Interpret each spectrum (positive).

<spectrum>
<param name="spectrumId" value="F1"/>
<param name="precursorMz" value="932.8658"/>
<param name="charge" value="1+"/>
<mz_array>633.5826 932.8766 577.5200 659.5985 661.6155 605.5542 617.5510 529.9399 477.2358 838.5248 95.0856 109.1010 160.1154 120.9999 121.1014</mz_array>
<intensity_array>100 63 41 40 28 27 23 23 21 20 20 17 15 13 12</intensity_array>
<ann>"C41H77O4+" "" "C37H69O4+" "C43H79O4+" "C43H81O4+" "" "C40H73O4+" "" "" "" "C7H11+" "C8H13+" "" "" "C9H13+"</ann>
</spectrum>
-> [M+NH4]+ of TG 56:2, C59H110O6 (rule-based lipid annotation). Only the total of carbons and double bonds is known. Retention time: 13.7 min. CE 35.

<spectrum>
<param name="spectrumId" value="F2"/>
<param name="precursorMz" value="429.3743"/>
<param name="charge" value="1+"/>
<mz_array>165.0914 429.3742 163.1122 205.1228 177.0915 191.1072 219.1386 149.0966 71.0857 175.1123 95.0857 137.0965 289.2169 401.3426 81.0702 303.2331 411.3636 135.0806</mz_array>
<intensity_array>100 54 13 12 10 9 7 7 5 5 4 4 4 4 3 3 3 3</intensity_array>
<ann>"C10H13O2+" "C29H49O2+ precursor" "C11H15O+" "C13H17O2+" "C11H13O2+" "C12H15O2+" "C14H19O2+" "C10H13O+" "C5H11+" "C12H15O+" "" "" "" "" "" "" "" ""</ann>
</spectrum>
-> The ion is C29H49O2+. Likely class: Prenol lipids. Retention time: 13.9 min. CE 35.

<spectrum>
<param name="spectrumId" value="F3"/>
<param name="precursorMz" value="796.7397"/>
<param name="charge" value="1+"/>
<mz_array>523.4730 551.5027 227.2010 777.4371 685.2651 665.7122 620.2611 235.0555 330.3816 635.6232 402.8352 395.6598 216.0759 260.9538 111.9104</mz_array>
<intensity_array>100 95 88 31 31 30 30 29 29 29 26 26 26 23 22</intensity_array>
<ann>"C33H63O4+" "C35H67O4+" "C14H27O2+" "" "" "" "" "" "" "" "" "" "" "" ""</ann>
</spectrum>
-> The ion is C49H98NO6+. Likely class: Glycerolipids. Retention time: 13.7 min. CE 35.

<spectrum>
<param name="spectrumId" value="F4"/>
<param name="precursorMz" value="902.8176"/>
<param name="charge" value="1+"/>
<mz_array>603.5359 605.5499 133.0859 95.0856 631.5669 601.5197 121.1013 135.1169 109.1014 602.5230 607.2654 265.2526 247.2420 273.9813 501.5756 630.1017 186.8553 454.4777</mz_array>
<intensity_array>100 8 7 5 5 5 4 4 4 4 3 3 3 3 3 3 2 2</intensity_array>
<ann>"C39H71O4+" "C39H73O4+" "" "C7H11+" "C41H75O4+" "C39H69O4+" "C9H13+" "" "" "" "" "" "" "" "" "" "" ""</ann>
</spectrum>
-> Level 3: TG 54:3 | C57H104O6 | [M+NH4]+. Retention time: 13.9 min. CE 35.

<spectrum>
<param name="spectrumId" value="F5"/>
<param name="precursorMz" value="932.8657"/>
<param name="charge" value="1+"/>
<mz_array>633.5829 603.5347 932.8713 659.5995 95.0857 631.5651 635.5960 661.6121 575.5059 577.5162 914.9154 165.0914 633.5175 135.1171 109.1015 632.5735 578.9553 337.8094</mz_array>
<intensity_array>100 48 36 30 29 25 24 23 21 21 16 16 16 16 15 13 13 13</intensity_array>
<ann>"C41H77O4+" "C39H71O4+" "C59H114NO6+ precursor" "C43H79O4+" "C7H11+" "C41H75O4+" "C41H79O4+" "C43H81O4+" "C37H67O4+" "" "" "C10H13O2+" "" "C10H15+" "C8H13+" "C41H76O4+•" "" ""</ann>
</spectrum>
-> [M+NH4]+ of TG 56:2, C59H110O6 (rule-based lipid annotation). Retention time: 13.9 min. CE 35.

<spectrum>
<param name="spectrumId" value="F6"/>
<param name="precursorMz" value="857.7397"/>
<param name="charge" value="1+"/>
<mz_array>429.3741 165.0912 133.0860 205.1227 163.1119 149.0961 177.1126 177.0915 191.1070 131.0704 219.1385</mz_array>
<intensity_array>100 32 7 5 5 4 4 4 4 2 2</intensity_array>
<ann>"C29H49O2+" "C10H13O2+" "" "C13H17O2+" "C11H15O+" "C10H13O+" "" "C11H13O2+" "" "" ""</ann>
</spectrum>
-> The ion is C58H97O4+. Likely class: Prenol lipids. This ion alone may not settle the call. Retention time: 13.9 min. CE 35.

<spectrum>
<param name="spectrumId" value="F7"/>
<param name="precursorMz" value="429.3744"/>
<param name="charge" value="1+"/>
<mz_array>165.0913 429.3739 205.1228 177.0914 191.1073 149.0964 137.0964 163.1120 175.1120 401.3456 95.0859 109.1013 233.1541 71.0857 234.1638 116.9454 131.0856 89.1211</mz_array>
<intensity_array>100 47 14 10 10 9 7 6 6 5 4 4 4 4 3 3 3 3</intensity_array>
<ann>"C10H13O2+" "C29H49O2+ precursor" "C13H17O2+" "C11H13O2+" "C12H15O2+" "C10H13O+" "C9H13O+" "C11H15O+" "C12H15O+" "" "C7H11+" "" "" "" "" "" "" ""</ann>
</spectrum>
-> The ion is C29H49O2+. Likely class: Prenol lipids. Possibly formed in the source. Retention time: 13.8 min. CE 35.

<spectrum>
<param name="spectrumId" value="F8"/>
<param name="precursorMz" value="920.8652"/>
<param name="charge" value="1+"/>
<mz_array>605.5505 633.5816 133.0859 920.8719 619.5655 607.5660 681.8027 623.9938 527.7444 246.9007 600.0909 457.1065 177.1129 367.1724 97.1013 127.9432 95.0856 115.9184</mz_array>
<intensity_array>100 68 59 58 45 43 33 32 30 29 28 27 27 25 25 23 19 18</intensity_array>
<ann>"C39H73O4+" "C41H77O4+" "" "C58H114NO6+ precursor" "C40H75O4+" "C39H75O4+" "" "" "" "" "" "" "" "" "C7H13+" "" "C7H11+" ""</ann>
</spectrum>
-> Ion C58H114NO6+, likely [M+NH4]+ of C58H110O6; structure open. Likely class: Glycerolipids. Retention time: 13.8 min. CE 35.

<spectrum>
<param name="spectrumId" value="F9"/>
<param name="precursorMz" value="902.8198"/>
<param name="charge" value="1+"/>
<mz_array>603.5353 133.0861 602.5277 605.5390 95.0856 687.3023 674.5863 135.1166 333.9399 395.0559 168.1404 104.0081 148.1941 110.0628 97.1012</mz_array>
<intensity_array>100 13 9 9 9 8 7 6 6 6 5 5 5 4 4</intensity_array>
<ann>"C39H71O4+" "" "" "" "C7H11+" "" "" "C10H15+" "" "" "" "" "" "" "C7H13+"</ann>
</spectrum>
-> triacylglycerol; TG 54:3; C57H104O6; [M+NH4]+. Retention time: 13.9 min. CE 35.

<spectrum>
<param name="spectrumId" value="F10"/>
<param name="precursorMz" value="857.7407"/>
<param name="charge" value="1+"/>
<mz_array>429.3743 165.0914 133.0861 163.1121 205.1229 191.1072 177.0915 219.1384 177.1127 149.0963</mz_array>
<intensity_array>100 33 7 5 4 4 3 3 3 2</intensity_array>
<ann>"C29H49O2+" "C10H13O2+" "" "C11H15O+" "C13H17O2+" "" "" "" "" ""</ann>
</spectrum>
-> The ion is C58H97O4+. Likely class: Prenol lipids. This ion alone may not settle the call. Retention time: 13.9 min. CE 35.

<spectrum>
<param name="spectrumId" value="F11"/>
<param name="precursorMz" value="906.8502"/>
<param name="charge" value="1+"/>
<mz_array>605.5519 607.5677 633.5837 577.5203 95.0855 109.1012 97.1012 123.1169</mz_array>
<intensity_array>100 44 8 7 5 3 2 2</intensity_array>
<ann>"C39H73O4+" "C39H75O4+" "C41H77O4+" "C37H69O4+" "C7H11+" "" "" ""</ann>
</spectrum>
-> Level 3: TG 54:1 | C57H108O6 | [M+NH4]+. Sum composition; the individual chains are not resolved. Retention time: 13.9 min. CE 35.

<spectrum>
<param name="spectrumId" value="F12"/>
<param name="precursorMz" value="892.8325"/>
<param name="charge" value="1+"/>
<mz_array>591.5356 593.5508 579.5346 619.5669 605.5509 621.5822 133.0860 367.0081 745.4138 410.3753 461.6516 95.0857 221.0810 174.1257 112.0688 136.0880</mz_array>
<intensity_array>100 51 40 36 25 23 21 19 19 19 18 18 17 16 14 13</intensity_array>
<ann>"C38H71O4+" "C38H73O4+" "C37H71O4+" "C40H75O4+" "C39H73O4+" "C40H77O4+" "" "" "" "" "" "C7H11+" "C12H13O4+" "" "" "C9H12O+•"</ann>
</spectrum>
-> Level 3: TG 53:1 | C56H106O6 | [M+NH4]+. Retention time: 13.7 min. CE 35.

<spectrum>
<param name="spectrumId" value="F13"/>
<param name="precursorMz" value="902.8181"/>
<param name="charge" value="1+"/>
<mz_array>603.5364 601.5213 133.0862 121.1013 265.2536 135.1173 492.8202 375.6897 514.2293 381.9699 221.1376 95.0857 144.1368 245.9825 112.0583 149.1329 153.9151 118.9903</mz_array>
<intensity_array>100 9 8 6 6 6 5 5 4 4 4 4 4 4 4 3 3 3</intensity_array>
<ann>"C39H71O4+" "C39H69O4+" "" "C9H13+" "C18H33O+" "C10H15+" "" "" "" "" "" "" "" "" "" "" "" ""</ann>
</spectrum>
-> triacylglycerol; TG 54:3; C57H104O6; [M+NH4]+. Sum composition; the individual chains are not resolved. Retention time: 14.0 min. CE 35.

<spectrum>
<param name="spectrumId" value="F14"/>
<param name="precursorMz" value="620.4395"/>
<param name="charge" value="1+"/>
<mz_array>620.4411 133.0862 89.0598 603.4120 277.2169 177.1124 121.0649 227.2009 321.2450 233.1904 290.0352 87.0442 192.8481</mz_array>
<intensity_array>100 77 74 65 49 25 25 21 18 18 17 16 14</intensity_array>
<ann>"C32H62NO10+ precursor" "" "C4H9O2+" "C32H59O10+ (loss of NH3)" "C18H29O2+" "C8H17O4+" "C8H9O+" "C14H27O2+" "C23H31N+•" "C16H25O+" "" "C4H7O2+" ""</ann>
</spectrum>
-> The ion is C32H62NO10+. Retention time: 13.7 min. CE 35.

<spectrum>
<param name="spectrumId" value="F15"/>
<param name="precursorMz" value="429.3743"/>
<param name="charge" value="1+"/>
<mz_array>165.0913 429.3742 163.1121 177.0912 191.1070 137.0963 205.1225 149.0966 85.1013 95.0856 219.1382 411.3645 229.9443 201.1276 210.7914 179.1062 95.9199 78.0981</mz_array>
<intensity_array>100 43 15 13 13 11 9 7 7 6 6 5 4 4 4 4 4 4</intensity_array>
<ann>"C10H13O2+" "C29H49O2+ precursor" "C11H15O+" "C11H13O2+" "C12H15O2+" "C9H13O+" "C13H17O2+" "C10H13O+" "C6H13+" "C7H11+" "C14H19O2+" "" "" "C14H17O+" "" "C11H15O2+" "" ""</ann>
</spectrum>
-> Best ion formula, uncertain: C29H49O2+. Likely class: Prenol lipids. Possibly formed in the source. Retention time: 14.0 min. CE 35.

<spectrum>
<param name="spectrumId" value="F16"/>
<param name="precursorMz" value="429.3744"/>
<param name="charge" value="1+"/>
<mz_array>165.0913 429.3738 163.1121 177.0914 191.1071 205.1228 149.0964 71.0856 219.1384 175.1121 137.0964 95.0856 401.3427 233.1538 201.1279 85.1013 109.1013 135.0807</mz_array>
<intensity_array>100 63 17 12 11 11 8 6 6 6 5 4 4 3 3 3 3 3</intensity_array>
<ann>"C10H13O2+" "C29H49O2+ precursor" "C11H15O+" "C11H13O2+" "C12H15O2+" "C13H17O2+" "C10H13O+" "C5H11+" "C14H19O2+" "C12H15O+" "C9H13O+" "" "" "" "" "" "" ""</ann>
</spectrum>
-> The ion is C29H49O2+. Likely class: Prenol lipids. Possibly formed in the source. Retention time: 13.7 min. CE 35.

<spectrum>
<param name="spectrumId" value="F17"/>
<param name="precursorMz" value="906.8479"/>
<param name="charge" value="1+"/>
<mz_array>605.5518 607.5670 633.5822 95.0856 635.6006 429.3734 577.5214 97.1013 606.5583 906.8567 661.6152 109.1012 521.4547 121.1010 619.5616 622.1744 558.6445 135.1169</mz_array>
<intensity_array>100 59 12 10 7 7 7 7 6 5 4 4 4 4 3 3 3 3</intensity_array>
<ann>"C39H73O4+" "C39H75O4+" "C41H77O4+" "C7H11+" "" "C29H49O2+" "C37H69O4+" "C7H13+" "" "C57H112NO6+ precursor" "C43H81O4+" "C8H13+" "" "" "" "" "" ""</ann>
</spectrum>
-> Lipid: TG 54:1 (C57H108O6, [M+NH4]+). Retention time: 13.9 min. CE 35.

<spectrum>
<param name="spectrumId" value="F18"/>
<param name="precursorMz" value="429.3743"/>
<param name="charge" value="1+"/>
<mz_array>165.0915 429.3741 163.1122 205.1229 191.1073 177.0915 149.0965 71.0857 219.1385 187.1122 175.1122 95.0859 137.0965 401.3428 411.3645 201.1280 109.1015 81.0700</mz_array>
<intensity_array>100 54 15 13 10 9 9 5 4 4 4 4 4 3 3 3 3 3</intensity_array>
<ann>"C10H13O2+" "C29H49O2+ precursor" "C11H15O+" "C13H17O2+" "C12H15O2+" "C11H13O2+" "C10H13O+" "C5H11+" "C14H19O2+" "C13H15O+" "C12H15O+" "" "" "" "" "" "" ""</ann>
</spectrum>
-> The ion is C29H49O2+. Likely class: Prenol lipids. Retention time: 13.9 min. CE 35.

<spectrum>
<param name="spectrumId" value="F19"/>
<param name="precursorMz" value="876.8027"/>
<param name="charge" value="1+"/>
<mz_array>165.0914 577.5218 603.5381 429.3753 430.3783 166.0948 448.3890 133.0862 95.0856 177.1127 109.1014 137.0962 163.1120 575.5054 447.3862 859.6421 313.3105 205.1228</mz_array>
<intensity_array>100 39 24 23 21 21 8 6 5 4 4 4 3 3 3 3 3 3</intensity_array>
<ann>"C10H13O2+" "C37H69O4+" "" "" "" "" "" "" "C7H11+" "" "" "" "" "" "" "" "" ""</ann>
</spectrum>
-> Ion C55H106NO6+, likely [M+NH4]+ of C55H102O6; structure open. Likely class: Glycerolipids. Retention time: 13.8 min. CE 35.

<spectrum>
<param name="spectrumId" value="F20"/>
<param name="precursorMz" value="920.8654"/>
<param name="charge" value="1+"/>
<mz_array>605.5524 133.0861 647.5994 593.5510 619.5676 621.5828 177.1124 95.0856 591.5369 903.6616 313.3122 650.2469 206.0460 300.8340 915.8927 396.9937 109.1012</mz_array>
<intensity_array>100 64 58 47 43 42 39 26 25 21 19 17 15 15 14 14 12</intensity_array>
<ann>"C39H73O4+" "" "C42H79O4+" "C38H73O4+" "C40H75O4+" "C40H77O4+" "" "C7H11+" "C38H71O4+" "" "" "" "" "" "" "" "C8H13+"</ann>
</spectrum>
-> Ion C58H114NO6+, likely [M+NH4]+ of C58H110O6; structure open. Likely class: Glycerolipids. Retention time: 13.9 min. CE 35.

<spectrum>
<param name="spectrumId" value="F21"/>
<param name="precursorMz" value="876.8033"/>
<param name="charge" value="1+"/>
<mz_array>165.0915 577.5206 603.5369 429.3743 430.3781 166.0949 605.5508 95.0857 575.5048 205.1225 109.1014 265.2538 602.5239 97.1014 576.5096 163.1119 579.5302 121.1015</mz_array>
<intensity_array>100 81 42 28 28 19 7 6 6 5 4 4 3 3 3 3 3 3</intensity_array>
<ann>"C10H13O2+" "C37H69O4+" "C39H71O4+" "C29H49O2+" "" "" "C39H73O4+" "C7H11+" "C37H67O4+" "C13H17O2+" "C8H13+" "C18H33O+" "" "" "" "" "" ""</ann>
</spectrum>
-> Ion C55H106NO6+, likely [M+NH4]+ of C55H102O6; structure open. Likely class: Glycerolipids. Retention time: 14.0 min. CE 35.

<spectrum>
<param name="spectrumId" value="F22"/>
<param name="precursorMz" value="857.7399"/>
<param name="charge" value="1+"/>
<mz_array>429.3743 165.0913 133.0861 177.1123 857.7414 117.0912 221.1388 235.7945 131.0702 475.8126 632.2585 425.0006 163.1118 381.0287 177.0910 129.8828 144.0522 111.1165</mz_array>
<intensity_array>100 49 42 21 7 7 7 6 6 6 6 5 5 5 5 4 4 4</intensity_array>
<ann>"C29H49O2+" "C10H13O2+" "" "" "C58H97O4+ precursor" "C6H13O2+" "" "" "C6H11O3+" "" "" "" "C11H15O+" "" "C11H13O2+" "" "" "C8H15+"</ann>
</spectrum>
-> The ion is C58H97O4+. Likely class: Prenol lipids. This ion alone may not settle the call. Retention time: 13.8 min. CE 35.

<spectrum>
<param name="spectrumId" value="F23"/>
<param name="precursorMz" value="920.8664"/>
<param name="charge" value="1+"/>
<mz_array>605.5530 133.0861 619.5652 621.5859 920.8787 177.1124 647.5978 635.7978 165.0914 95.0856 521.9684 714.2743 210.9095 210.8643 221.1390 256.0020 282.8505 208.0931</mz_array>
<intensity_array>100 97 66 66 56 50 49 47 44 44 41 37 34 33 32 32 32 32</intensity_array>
<ann>"C39H73O4+" "" "C40H75O4+" "" "" "" "C42H79O4+" "" "C10H13O2+" "C7H11+" "" "" "" "" "" "" "" ""</ann>
</spectrum>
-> The ion is C58H114NO6+. Likely class: Glycerolipids. Retention time: 13.9 min. CE 35.

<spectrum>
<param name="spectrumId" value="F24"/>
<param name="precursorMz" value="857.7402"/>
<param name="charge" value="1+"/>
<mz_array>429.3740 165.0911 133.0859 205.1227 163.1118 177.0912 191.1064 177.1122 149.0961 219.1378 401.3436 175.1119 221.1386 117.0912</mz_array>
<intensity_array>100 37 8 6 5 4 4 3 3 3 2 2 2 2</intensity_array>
<ann>"C29H49O2+" "C10H13O2+" "" "C13H17O2+" "C11H15O+" "C11H13O2+" "" "" "" "" "" "" "" ""</ann>
</spectrum>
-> The ion is C58H97O4+. Likely class: Prenol lipids. This ion alone may not settle the call. Retention time: 13.7 min. CE 35.

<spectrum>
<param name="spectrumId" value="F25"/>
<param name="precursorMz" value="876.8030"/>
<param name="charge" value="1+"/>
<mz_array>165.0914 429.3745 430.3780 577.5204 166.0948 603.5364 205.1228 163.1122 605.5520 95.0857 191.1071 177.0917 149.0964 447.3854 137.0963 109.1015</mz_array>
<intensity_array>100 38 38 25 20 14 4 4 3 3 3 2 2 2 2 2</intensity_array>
<ann>"C10H13O2+" "C29H49O2+" "" "C37H69O4+" "" "C39H71O4+" "C13H17O2+" "" "" "" "" "" "" "" "" ""</ann>
</spectrum>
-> [M+NH4]+ of TG 52:2, C55H102O6 (rule-based lipid annotation). Only the total of carbons and double bonds is known. Retention time: 13.9 min. CE 35.

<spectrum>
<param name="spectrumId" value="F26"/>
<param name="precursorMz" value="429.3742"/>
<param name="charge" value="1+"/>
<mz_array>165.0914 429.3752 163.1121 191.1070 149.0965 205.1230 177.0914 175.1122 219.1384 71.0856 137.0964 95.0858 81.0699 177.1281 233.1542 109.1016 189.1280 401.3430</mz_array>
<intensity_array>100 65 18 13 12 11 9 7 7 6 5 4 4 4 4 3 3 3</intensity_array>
<ann>"C10H13O2+" "C29H49O2+ precursor" "C11H15O+" "C12H15O2+" "C10H13O+" "C13H17O2+" "C11H13O2+" "C12H15O+" "C14H19O2+" "C5H11+" "C9H13O+" "C7H11+" "" "" "" "" "" ""</ann>
</spectrum>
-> The ion is C29H49O2+. Likely class: Prenol lipids. Possibly formed in the source. Retention time: 13.8 min. CE 35.

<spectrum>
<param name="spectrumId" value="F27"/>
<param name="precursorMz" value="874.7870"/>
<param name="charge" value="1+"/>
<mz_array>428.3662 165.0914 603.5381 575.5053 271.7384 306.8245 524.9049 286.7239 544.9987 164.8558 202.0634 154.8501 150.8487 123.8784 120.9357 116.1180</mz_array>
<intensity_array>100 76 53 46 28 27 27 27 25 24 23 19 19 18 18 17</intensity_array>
<ann>"C29H48O2+•" "C10H13O2+" "" "C37H67O4+" "" "" "" "" "" "" "C12H10O3+•" "" "" "" "" ""</ann>
</spectrum>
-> Level 3: TG 52:3 | C55H100O6 | [M+NH4]+. Retention time: 13.7 min. CE 35.

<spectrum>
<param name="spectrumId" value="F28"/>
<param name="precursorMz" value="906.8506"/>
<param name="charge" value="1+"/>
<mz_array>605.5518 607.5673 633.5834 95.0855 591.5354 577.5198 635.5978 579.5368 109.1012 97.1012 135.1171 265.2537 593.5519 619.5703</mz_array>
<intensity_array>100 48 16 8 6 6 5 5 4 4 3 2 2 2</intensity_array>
<ann>"C39H73O4+" "C39H75O4+" "C41H77O4+" "C7H11+" "C38H71O4+" "C37H69O4+" "C41H79O4+" "C37H71O4+" "" "" "" "" "" ""</ann>
</spectrum>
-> [M+NH4]+ of TG 54:1, C57H108O6 (rule-based lipid annotation). Retention time: 13.8 min. CE 35.

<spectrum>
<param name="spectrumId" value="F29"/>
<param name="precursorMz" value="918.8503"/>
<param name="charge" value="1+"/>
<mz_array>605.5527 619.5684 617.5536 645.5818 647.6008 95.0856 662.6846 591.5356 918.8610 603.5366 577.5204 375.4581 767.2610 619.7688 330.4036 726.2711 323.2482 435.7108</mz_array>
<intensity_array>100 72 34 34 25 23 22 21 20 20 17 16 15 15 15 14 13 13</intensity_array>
<ann>"C39H73O4+" "C40H75O4+" "" "C42H77O4+" "" "C7H11+" "" "C38H71O4+" "" "C39H71O4+" "C37H69O4+" "" "" "" "" "" "" ""</ann>
</spectrum>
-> triacylglycerol; TG 55:2; C58H108O6; [M+NH4]+. Retention time: 13.7 min. CE 35.

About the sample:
Species: Homo sapiens
Mass spectrometer: Obitrap ID-X Tribrid
Study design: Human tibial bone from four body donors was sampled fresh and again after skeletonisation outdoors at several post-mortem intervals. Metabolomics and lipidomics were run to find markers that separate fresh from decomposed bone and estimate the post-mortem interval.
Material: tibial bone
Clinical group: deceased body donor
Decomposition stage: Skeletonised
Time: 219 days post-mortem
Method: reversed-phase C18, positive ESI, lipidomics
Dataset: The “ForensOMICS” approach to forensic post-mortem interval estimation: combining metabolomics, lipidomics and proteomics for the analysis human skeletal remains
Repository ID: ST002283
